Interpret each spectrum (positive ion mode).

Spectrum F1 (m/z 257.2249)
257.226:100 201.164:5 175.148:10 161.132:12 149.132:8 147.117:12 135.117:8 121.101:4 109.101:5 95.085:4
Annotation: Ion formula C19H29+; adduct and structure open. Likely class: Steroids and steroid derivatives. Elutes at 1697 s.
Peak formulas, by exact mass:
257.226 C19H29+ (precursor)
201.164 C15H21+ (loss of C4H8)
175.148 C13H19+ (loss of C6H10)
161.132 C12H17+ (loss of C7H12)
149.132 C11H17+
147.117 C11H15+
135.117 C10H15+
121.101 C9H13+
109.101 C8H13+
95.085 C7H11+

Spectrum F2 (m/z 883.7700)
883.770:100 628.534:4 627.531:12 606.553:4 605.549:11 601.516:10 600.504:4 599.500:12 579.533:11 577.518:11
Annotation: Ion C55H104NaO6+, likely [M+Na]+ of C55H104O6; structure open. Likely class: Glycerolipids. Elutes at 1712 s.
Peak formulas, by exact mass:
883.770 C55H104NaO6+ (precursor)
627.531 C39H72NaO4+
605.549 C39H73O4+
599.500 C37H68NaO4+
579.533 C37H71O4+
577.518 C37H69O4+

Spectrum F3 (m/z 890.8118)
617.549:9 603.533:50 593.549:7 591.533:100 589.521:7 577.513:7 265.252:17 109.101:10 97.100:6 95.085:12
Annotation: Level 3: TG 53:2 | C56H104O6 | [M+NH4]+. Elutes at 1689 s.
Peak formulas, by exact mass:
617.549 C40H73O4+
603.533 C39H71O4+
593.549 C38H73O4+
591.533 C38H71O4+
265.252 C18H33O+
109.101 C8H13+
97.100 C7H13+
95.085 C7H11+

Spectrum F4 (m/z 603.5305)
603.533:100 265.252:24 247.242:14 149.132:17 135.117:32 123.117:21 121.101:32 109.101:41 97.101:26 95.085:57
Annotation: Ion formula C39H71O4+; adduct and structure open. Likely class: Glycerolipids. Elutes at 1689 s.
Peak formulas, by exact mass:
603.533 C39H71O4+ (precursor)
265.252 C18H33O+
247.242 C18H31+
149.132 C11H17+
135.117 C10H15+
123.117 C9H15+
121.101 C9H13+
109.101 C8H13+
97.101 C7H13+
95.085 C7H11+

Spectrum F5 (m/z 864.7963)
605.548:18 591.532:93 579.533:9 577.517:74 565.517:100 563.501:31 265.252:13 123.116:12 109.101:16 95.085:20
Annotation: triacylglycerol; TG 51:1; C54H102O6; [M+NH4]+. Elutes at 1695 s.
Peak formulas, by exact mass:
605.548 C39H73O4+
591.532 C38H71O4+
579.533 C37H71O4+
577.517 C37H69O4+
565.517 C36H69O4+
563.501 C36H67O4+
265.252 C18H33O+
123.116 C9H15+
109.101 C8H13+
95.085 C7H11+

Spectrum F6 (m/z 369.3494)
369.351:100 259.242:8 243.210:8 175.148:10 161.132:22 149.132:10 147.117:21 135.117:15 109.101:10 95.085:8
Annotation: Ion formula C27H45+; adduct and structure open. Likely class: Steroids and steroid derivatives. Elutes at 1691 s.
Peak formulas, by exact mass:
369.351 C27H45+ (precursor)
259.242 C19H31+
243.210 C18H27+
175.148 C13H19+
161.132 C12H17+
149.132 C11H17+
147.117 C11H15+
135.117 C10H15+
109.101 C8H13+
95.085 C7H11+

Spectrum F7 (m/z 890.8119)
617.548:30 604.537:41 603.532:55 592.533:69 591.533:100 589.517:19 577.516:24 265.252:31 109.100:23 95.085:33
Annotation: triacylglycerol; TG 53:2; C56H104O6; [M+NH4]+. Elutes at 1698 s.
Peak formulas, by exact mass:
617.548 C40H73O4+
603.532 C39H71O4+
591.533 C38H71O4+
589.517 C38H69O4+
577.516 C37H69O4+
265.252 C18H33O+
109.100 C8H13+
95.085 C7H11+

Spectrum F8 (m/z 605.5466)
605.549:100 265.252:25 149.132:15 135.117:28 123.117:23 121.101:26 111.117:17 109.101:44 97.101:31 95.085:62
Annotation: Ion formula C39H73O4+; adduct and structure open. Likely class: Glycerolipids. Elutes at 1708 s.
Peak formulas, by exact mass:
605.549 C39H73O4+ (precursor)
265.252 C18H33O+
149.132 C11H17+
135.117 C10H15+
123.117 C9H15+
121.101 C9H13+
111.117 C8H15+
109.101 C8H13+
97.101 C7H13+
95.085 C7H11+

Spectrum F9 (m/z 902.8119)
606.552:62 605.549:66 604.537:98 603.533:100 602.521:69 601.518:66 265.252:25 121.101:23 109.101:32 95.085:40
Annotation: Level 3: TG 54:3 | C57H104O6 | [M+NH4]+. Sum composition; the individual chains are not resolved. Elutes at 1690 s.
Peak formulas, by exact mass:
605.549 C39H73O4+
603.533 C39H71O4+
601.518 C39H69O4+
265.252 C18H33O+
121.101 C9H13+
109.101 C8H13+
95.085 C7H11+

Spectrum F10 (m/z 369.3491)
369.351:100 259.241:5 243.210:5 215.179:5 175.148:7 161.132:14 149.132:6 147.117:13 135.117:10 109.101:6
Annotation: Ion formula C27H45+; adduct and structure open. Likely class: Steroids and steroid derivatives. Elutes at 1711 s.
Peak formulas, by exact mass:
369.351 C27H45+ (precursor)
259.241 C19H31+
243.210 C18H27+
215.179 C16H23+
175.148 C13H19+
161.132 C12H17+
149.132 C11H17+
147.117 C11H15+
135.117 C10H15+
109.101 C8H13+

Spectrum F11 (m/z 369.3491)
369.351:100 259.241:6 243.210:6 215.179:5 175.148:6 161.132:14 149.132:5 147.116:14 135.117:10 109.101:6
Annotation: Ion formula C27H45+; adduct and structure open. Likely class: Steroids and steroid derivatives. Elutes at 1701 s.
Peak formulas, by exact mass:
369.351 C27H45+ (precursor)
259.241 C19H31+
243.210 C18H27+
215.179 C16H23+
175.148 C13H19+
161.132 C12H17+
149.132 C11H17+
147.116 C11H15+
135.117 C10H15+
109.101 C8H13+

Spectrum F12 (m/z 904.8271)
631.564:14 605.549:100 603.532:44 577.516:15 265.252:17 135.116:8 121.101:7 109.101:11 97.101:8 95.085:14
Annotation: Level 3: TG 54:2 | C57H106O6 | [M+NH4]+. Elutes at 1704 s.
Peak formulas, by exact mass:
631.564 C41H75O4+
605.549 C39H73O4+
603.532 C39H71O4+
577.516 C37H69O4+
265.252 C18H33O+
135.116 C10H15+
121.101 C9H13+
109.101 C8H13+
97.101 C7H13+
95.085 C7H11+

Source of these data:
Source: Homo sapiens
Instrument: LTQ Velos ETD
Method: LC-MS/MS lipidomics positive mode
Clinical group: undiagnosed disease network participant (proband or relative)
Material: blood plasma
Dataset: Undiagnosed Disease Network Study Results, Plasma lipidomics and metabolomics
